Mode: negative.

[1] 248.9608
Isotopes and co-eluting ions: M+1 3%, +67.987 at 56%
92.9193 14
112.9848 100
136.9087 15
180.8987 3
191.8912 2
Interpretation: No confident match or formula. Eluted at 525 s. Energy setting: 35.

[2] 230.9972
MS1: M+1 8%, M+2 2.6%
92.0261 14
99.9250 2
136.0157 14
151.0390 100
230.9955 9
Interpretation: Likely formula C8H8O6S ([M-H]-, ion C8H7O6S-). Eluted at 528 s. Energy setting: 35.
Candidates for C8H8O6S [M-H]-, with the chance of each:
- 0.49 methyl-4-hydroxybenzoate O-sulfate, COC(=O)c1ccc(OS(=O)(=O)O)cc1
- 0.04 Vanillin-4-sulfate, COc1cc(C=O)ccc1OS(=O)(=O)O
- 0.03 COC(=O)c1cccc(OS(=O)(=O)O)c1 (in silico)
- 0.44 something else

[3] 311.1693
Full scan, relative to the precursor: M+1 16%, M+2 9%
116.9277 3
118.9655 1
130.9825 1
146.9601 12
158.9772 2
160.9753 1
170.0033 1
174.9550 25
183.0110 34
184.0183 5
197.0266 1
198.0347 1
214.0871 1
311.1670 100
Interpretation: Likely formula C17H28O3S ([M-H]-, ion C17H27O3S-). Likely class: Benzene and substituted derivatives. Eluted at 533 s. Energy setting: 35.
Candidates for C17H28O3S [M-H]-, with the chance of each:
- 0.12 4-undecan-3-ylbenzenesulfonic acid, CCCCCCCCC(CC)c1ccc(S(=O)(=O)O)cc1
- 0.11 4-undecan-6-ylbenzenesulfonic acid, CCCCCC(CCCCC)c1ccc(S(=O)(=O)O)cc1
- 0.06 4-undecan-2-ylbenzenesulfonic acid, CCCCCCCCCC(C)c1ccc(S(=O)(=O)O)cc1
- 0.05 C11-LAS, CCCCCCC(CCCC)c1ccc(S(=O)(=O)O)cc1
- 0.66 something else

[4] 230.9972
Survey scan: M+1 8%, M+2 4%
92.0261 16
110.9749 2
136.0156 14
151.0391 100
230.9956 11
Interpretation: Likely formula C8H8O6S ([M-H]-, ion C8H7O6S-). Eluted at 534 s. Energy setting: 35.
Candidates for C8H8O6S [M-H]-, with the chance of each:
- 0.49 methyl-4-hydroxybenzoate O-sulfate, COC(=O)c1ccc(OS(=O)(=O)O)cc1
- 0.04 Vanillin-4-sulfate, COc1cc(C=O)ccc1OS(=O)(=O)O
- 0.03 COC(=O)c1cccc(OS(=O)(=O)O)c1 (in silico)
- 0.44 something else

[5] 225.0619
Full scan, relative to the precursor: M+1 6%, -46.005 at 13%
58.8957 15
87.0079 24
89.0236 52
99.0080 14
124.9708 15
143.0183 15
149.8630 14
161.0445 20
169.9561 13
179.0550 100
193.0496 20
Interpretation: Assigned ions: 179.0550 C6H11O6-, 161.0445 C6H9O5-, 143.0183 C2H7O7-, 99.0080 C4H3O3-, 89.0236 C3H5O3-, 87.0079 C3H3O3-. Ion formula C7H13O8-; adduct and structure open. Likely class: Organooxygen compounds. Eluted at 534 s. Energy setting: 35.

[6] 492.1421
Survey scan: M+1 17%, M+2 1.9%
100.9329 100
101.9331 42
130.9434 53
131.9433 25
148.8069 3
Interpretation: No confident match or formula. Eluted at 535 s. Energy setting: 35.

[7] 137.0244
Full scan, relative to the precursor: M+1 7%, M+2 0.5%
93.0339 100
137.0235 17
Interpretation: Likely formula C7H6O3 ([M-H]-, ion C7H5O3-). Eluted at 535 s. Energy setting: 35.
Candidates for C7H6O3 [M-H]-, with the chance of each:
- 0.39 Salicylic acid, O=C(O)c1ccccc1O
- 0.13 4-Hydroxybenzoic acid, O=C(O)c1ccc(O)cc1
- 0.04 5-oxocyclohexa-1,3-diene-1-carboxylic acid, O=C1C=CC=C(C(=O)O)C1
- 0.44 something else

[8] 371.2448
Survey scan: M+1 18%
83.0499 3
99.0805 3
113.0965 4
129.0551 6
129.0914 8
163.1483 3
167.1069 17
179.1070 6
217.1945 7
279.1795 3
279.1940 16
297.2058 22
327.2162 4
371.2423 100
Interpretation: Assigned ions: 297.2058 C17H29O4-, 279.1940 C17H27O3-, 217.1945 C16H25-, 167.1069 C10H15O2-, 129.0914 C7H13O2-, 129.0551 C6H9O3-. Ion formula C20H35O6-; adduct and structure open. Likely class: Fatty Acyls. Eluted at 535 s. Energy setting: 35.

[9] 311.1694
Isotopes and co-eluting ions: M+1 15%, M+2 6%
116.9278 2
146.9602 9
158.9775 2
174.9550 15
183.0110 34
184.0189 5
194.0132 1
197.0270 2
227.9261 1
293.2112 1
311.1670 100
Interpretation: Peaks explained: 197.0270 C9H9O3S-, 183.0110 C8H7O3S-. Likely formula C17H28O3S ([M-H]-, ion C17H27O3S-). Likely class: Benzene and substituted derivatives. Eluted at 538 s. Energy setting: 35.
Candidates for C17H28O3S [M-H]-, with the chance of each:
- 0.12 4-undecan-3-ylbenzenesulfonic acid, CCCCCCCCC(CC)c1ccc(S(=O)(=O)O)cc1
- 0.11 4-undecan-6-ylbenzenesulfonic acid, CCCCCC(CCCCC)c1ccc(S(=O)(=O)O)cc1
- 0.06 4-undecan-2-ylbenzenesulfonic acid, CCCCCCCCCC(C)c1ccc(S(=O)(=O)O)cc1
- 0.05 C11-LAS, CCCCCCC(CCCC)c1ccc(S(=O)(=O)O)cc1
- 0.66 something else

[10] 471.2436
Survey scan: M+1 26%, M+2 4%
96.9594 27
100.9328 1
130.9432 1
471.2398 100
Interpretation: Likely formula C24H40O7S ([M-H]-, ion C24H39O7S-). Likely class: Steroids and steroid derivatives. Eluted at 538 s. Energy setting: 35.
Candidates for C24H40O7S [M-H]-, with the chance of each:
- 0.10 3-Ketopetromyzonol sulfate, CC(CCCOS(=O)(=O)O)C1CCC2C3C(O)CC4CC(=O)CCC4(C)C3CC(O)C12C
- 0.10 Ursodeoxycholic acid 3-sulfate, CC(CCC(=O)O)C1CCC2C3C(O)CC4CC(OS(=O)(=O)O)CCC4(C)C3CCC12C
- 0.06 CC(CCC(=O)O)C1CCC2C3CCC4CC(OS(=O)(=O)O)CCC4(C)C3CC(O)C12C
- 0.06 deoxycholic acid 12-sulfate, CC(CCC(=O)O)C1CCC2C3CCC4CC(O)CCC4(C)C3CC(OS(=O)(=O)O)C12C
- 0.68 something else

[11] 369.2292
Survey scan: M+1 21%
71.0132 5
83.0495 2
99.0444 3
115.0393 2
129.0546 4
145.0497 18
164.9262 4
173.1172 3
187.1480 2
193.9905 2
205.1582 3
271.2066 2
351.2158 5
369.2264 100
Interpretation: Fragments: 351.2158 C20H31O5-, 145.0497 C6H9O4-. Ion formula C20H33O6-; adduct and structure open. Likely class: Fatty Acyls. Eluted at 539 s. Energy setting: 35.

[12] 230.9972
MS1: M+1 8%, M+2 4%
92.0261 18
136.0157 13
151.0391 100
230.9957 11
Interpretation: Likely formula C8H8O6S ([M-H]-, ion C8H7O6S-). Eluted at 539 s. Energy setting: 35.
Candidates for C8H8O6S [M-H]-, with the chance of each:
- 0.49 methyl-4-hydroxybenzoate O-sulfate, COC(=O)c1ccc(OS(=O)(=O)O)cc1
- 0.04 Vanillin-4-sulfate, COc1cc(C=O)ccc1OS(=O)(=O)O
- 0.03 COC(=O)c1cccc(OS(=O)(=O)O)c1 (in silico)
- 0.44 something else

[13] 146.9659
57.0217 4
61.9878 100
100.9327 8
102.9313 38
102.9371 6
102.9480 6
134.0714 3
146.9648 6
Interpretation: Unassigned. Eluted at 539 s. Energy setting: 35.

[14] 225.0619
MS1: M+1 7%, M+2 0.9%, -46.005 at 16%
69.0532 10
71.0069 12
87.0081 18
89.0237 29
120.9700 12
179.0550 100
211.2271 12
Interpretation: Fragments: 179.0550 C6H11O6-, 89.0237 C3H5O3-, 87.0081 C3H3O3-. Ion formula C7H13O8-; adduct and structure open. Eluted at 539 s. Energy setting: 35.

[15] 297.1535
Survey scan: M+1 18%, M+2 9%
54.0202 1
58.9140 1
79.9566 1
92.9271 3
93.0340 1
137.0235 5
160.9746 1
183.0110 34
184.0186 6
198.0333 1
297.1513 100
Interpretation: Main product ions: 183.0110 C8H7O3S-, 137.0235 C7H5O3-. Likely formula C16H26O3S ([M-H]-, ion C16H25O3S-). Likely class: Benzene and substituted derivatives. Eluted at 540 s. Energy setting: 35.
Candidates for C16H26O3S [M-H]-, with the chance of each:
- 0.18 4-decan-3-ylbenzenesulfonic acid, CCCCCCCC(CC)c1ccc(S(=O)(=O)O)cc1
- 0.07 4-decan-2-ylbenzenesulfonic acid, CCCCCCCCC(C)c1ccc(S(=O)(=O)O)cc1
- 0.05 4-decylbenzenesulfonic acid, CCCCCCCCCCc1ccc(S(=O)(=O)O)cc1
- 0.04 4-decan-5-ylbenzenesulfonic acid, CCCCCC(CCCC)c1ccc(S(=O)(=O)O)cc1
- 0.04 C10-LAS, CCCCCCC(CCC)c1ccc(S(=O)(=O)O)cc1
- 0.62 something else

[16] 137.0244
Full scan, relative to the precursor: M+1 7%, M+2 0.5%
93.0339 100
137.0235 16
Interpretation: Likely formula C7H6O3 ([M-H]-, ion C7H5O3-). Eluted at 540 s. Energy setting: 35.
Candidates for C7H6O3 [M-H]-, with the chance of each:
- 0.39 Salicylic acid, O=C(O)c1ccccc1O
- 0.13 4-Hydroxybenzoic acid, O=C(O)c1ccc(O)cc1
- 0.04 5-oxocyclohexa-1,3-diene-1-carboxylic acid, O=C1C=CC=C(C(=O)O)C1
- 0.44 something else

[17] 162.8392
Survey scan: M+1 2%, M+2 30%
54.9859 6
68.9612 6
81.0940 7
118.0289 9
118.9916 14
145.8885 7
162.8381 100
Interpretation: No confident match or formula. Eluted at 541 s. Energy setting: 35.

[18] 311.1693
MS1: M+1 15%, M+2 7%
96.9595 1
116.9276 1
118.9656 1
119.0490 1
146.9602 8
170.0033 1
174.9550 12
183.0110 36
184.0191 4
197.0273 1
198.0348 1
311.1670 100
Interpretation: Likely formula C17H28O3S ([M-H]-, ion C17H27O3S-). Likely class: Benzene and substituted derivatives. Eluted at 543 s. Energy setting: 35.
Candidates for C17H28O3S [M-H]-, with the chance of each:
- 0.12 4-undecan-3-ylbenzenesulfonic acid, CCCCCCCCC(CC)c1ccc(S(=O)(=O)O)cc1
- 0.11 4-undecan-6-ylbenzenesulfonic acid, CCCCCC(CCCCC)c1ccc(S(=O)(=O)O)cc1
- 0.06 4-undecan-2-ylbenzenesulfonic acid, CCCCCCCCCC(C)c1ccc(S(=O)(=O)O)cc1
- 0.05 C11-LAS, CCCCCCC(CCCC)c1ccc(S(=O)(=O)O)cc1
- 0.66 something else

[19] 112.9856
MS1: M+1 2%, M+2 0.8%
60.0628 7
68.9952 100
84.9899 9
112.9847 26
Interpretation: Fragment formulas: 84.9899 CF3O-, 68.9952 CF3-. Likely formula C2HF3O2 ([M-H]-, ion C2F3O2-). Likely class: Carboxylic acids and derivatives. Eluted at 544 s. Energy setting: 35.
Candidates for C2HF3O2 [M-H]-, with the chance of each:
- 0.49 Trifluoroacetic acid, O=C(O)C(F)(F)F
- 0.17 2,2-difluoro-2-hydroxyacetyl fluoride, O=C(F)C(O)(F)F
- 0.03 difluoromethyl carbonofluoridate, O=C(F)OC(F)F
- 0.31 something else

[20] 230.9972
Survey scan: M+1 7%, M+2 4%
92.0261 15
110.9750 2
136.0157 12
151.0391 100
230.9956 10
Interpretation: Likely formula C8H8O6S ([M-H]-, ion C8H7O6S-). Eluted at 544 s. Energy setting: 35.
Candidates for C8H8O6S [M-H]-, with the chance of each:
- 0.49 methyl-4-hydroxybenzoate O-sulfate, COC(=O)c1ccc(OS(=O)(=O)O)cc1
- 0.04 Vanillin-4-sulfate, COc1cc(C=O)ccc1OS(=O)(=O)O
- 0.03 COC(=O)c1cccc(OS(=O)(=O)O)c1 (in silico)
- 0.44 something else

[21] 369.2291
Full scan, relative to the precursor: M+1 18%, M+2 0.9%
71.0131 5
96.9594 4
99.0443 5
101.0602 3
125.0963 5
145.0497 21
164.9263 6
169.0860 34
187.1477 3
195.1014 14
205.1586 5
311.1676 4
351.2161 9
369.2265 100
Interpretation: Fragments: 351.2161 C20H31O5-, 205.1586 C14H21O-, 195.1014 C11H15O3-, 169.0860 C9H13O3-, 145.0497 C6H9O4-, 99.0443 C5H7O2-. Likely formula C20H34O6 ([M-H]-, ion C20H33O6-). Likely class: Fatty Acyls. Eluted at 544 s. Energy setting: 35.
Candidates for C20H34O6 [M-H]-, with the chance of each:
- 0.06 CCCCCC=CCC(O)C=CC(O)C1CC(O)C(CCCC(=O)O)O1
- 0.03 TXB2, CCCCCC(O)C=CC1OC(O)CC(O)C1CC=CCCCC(=O)O
- 0.91 something else

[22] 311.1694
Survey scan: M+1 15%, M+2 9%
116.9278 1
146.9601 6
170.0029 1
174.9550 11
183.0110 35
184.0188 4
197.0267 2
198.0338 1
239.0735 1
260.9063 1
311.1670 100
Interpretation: Main product ions: 197.0267 C9H9O3S-, 183.0110 C8H7O3S-. Likely formula C17H28O3S ([M-H]-, ion C17H27O3S-). Likely class: Benzene and substituted derivatives. Eluted at 548 s. Energy setting: 35.
Candidates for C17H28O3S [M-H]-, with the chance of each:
- 0.12 4-undecan-3-ylbenzenesulfonic acid, CCCCCCCCC(CC)c1ccc(S(=O)(=O)O)cc1
- 0.11 4-undecan-6-ylbenzenesulfonic acid, CCCCCC(CCCCC)c1ccc(S(=O)(=O)O)cc1
- 0.06 4-undecan-2-ylbenzenesulfonic acid, CCCCCCCCCC(C)c1ccc(S(=O)(=O)O)cc1
- 0.05 C11-LAS, CCCCCCC(CCCC)c1ccc(S(=O)(=O)O)cc1
- 0.66 something else

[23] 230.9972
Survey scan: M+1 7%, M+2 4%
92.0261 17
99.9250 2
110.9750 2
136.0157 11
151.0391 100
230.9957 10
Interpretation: Likely formula C8H8O6S ([M-H]-, ion C8H7O6S-). Eluted at 549 s. Energy setting: 35.
Candidates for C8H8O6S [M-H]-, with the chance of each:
- 0.49 methyl-4-hydroxybenzoate O-sulfate, COC(=O)c1ccc(OS(=O)(=O)O)cc1
- 0.04 Vanillin-4-sulfate, COc1cc(C=O)ccc1OS(=O)(=O)O
- 0.03 COC(=O)c1cccc(OS(=O)(=O)O)c1 (in silico)
- 0.44 something else

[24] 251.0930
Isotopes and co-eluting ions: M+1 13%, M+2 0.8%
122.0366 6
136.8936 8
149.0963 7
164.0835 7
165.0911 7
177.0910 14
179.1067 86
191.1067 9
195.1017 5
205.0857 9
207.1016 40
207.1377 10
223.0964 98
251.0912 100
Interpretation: Peaks explained: 223.0964 C12H15O4-, 179.1067 C11H15O2-. Ion formula C13H15O5-; adduct and structure open. Eluted at 549 s. Energy setting: 35.

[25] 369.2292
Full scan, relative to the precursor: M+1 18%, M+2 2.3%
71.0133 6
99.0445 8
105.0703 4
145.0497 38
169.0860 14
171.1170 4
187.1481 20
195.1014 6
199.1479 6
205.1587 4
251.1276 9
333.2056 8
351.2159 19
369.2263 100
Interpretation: Assigned ions: 351.2159 C20H31O5-, 187.1481 C14H19-, 169.0860 C9H13O3-, 145.0497 C6H9O4-. Ion formula C20H33O6-; adduct and structure open. Likely class: Fatty Acyls. Eluted at 550 s. Energy setting: 35.

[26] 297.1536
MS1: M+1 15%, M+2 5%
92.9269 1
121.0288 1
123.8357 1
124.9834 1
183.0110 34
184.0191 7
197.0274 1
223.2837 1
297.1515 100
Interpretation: Likely formula C16H26O3S ([M-H]-, ion C16H25O3S-). Likely class: Benzene and substituted derivatives. Eluted at 550 s. Energy setting: 35.
Candidates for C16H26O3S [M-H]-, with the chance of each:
- 0.19 4-decan-3-ylbenzenesulfonic acid, CCCCCCCC(CC)c1ccc(S(=O)(=O)O)cc1
- 0.07 4-decan-2-ylbenzenesulfonic acid, CCCCCCCCC(C)c1ccc(S(=O)(=O)O)cc1
- 0.05 4-decylbenzenesulfonic acid, CCCCCCCCCCc1ccc(S(=O)(=O)O)cc1
- 0.04 4-decan-5-ylbenzenesulfonic acid, CCCCCC(CCCC)c1ccc(S(=O)(=O)O)cc1
- 0.04 C10-LAS, CCCCCCC(CCC)c1ccc(S(=O)(=O)O)cc1
- 0.61 something else

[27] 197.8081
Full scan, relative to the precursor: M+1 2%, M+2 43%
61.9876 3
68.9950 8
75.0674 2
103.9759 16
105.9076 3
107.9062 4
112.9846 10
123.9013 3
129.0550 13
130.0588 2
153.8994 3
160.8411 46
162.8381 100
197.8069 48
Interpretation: Unassigned. Eluted at 551 s. Energy setting: 35.

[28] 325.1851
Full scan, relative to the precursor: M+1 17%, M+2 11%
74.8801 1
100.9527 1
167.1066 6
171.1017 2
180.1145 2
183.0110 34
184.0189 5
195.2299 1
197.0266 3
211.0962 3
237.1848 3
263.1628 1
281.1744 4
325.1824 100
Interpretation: Likely formula C18H30O3S ([M-H]-, ion C18H29O3S-). Likely class: Benzene and substituted derivatives. Eluted at 552 s. Energy setting: 35.
Candidates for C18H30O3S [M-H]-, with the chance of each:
- 0.24 4-dodecan-2-ylbenzenesulfonic acid, CCCCCCCCCCC(C)c1ccc(S(=O)(=O)O)cc1
- 0.23 4-dodecan-3-ylbenzenesulfonic acid, CCCCCCCCCC(CC)c1ccc(S(=O)(=O)O)cc1
- 0.05 Dodecylbenzenesulfonic acid, CCCCCCCCCCCCc1ccc(S(=O)(=O)O)cc1
- 0.48 something else

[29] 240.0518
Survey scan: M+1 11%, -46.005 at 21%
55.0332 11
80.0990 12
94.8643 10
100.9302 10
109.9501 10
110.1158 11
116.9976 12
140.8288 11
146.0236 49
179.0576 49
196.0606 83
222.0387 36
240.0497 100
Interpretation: Assigned ions: 222.0387 C10H8NO5-, 196.0606 C9H10NO4-. Ion formula C10H10NO6-; adduct and structure open. Eluted at 552 s. Energy setting: 35.

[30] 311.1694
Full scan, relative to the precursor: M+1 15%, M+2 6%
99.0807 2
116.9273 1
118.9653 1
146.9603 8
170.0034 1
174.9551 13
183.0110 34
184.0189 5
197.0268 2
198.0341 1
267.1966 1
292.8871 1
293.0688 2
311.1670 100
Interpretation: Peaks explained: 197.0268 C9H9O3S-, 183.0110 C8H7O3S-, 99.0807 C6H11O-. Likely formula C17H28O3S ([M-H]-, ion C17H27O3S-). Likely class: Benzene and substituted derivatives. Eluted at 554 s. Energy setting: 35.
Candidates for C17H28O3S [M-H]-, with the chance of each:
- 0.12 4-undecan-3-ylbenzenesulfonic acid, CCCCCCCCC(CC)c1ccc(S(=O)(=O)O)cc1
- 0.11 4-undecan-6-ylbenzenesulfonic acid, CCCCCC(CCCCC)c1ccc(S(=O)(=O)O)cc1
- 0.06 4-undecan-2-ylbenzenesulfonic acid, CCCCCCCCCC(C)c1ccc(S(=O)(=O)O)cc1
- 0.05 C11-LAS, CCCCCCC(CCCC)c1ccc(S(=O)(=O)O)cc1
- 0.66 something else

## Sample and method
Organism or sample type: Homo sapiens
MS platform: Thermo Fusion Tribrid Orbitrap
This injection: treatment: none (non-IBD control); clinical group: non-IBD control; material: colon biopsy; sample source: Biopsy; factor: Control; chromatography: Reversed phase; ACQUITY UPLC CSH C18 (100 x 1 mm, 1.7 um)
Study: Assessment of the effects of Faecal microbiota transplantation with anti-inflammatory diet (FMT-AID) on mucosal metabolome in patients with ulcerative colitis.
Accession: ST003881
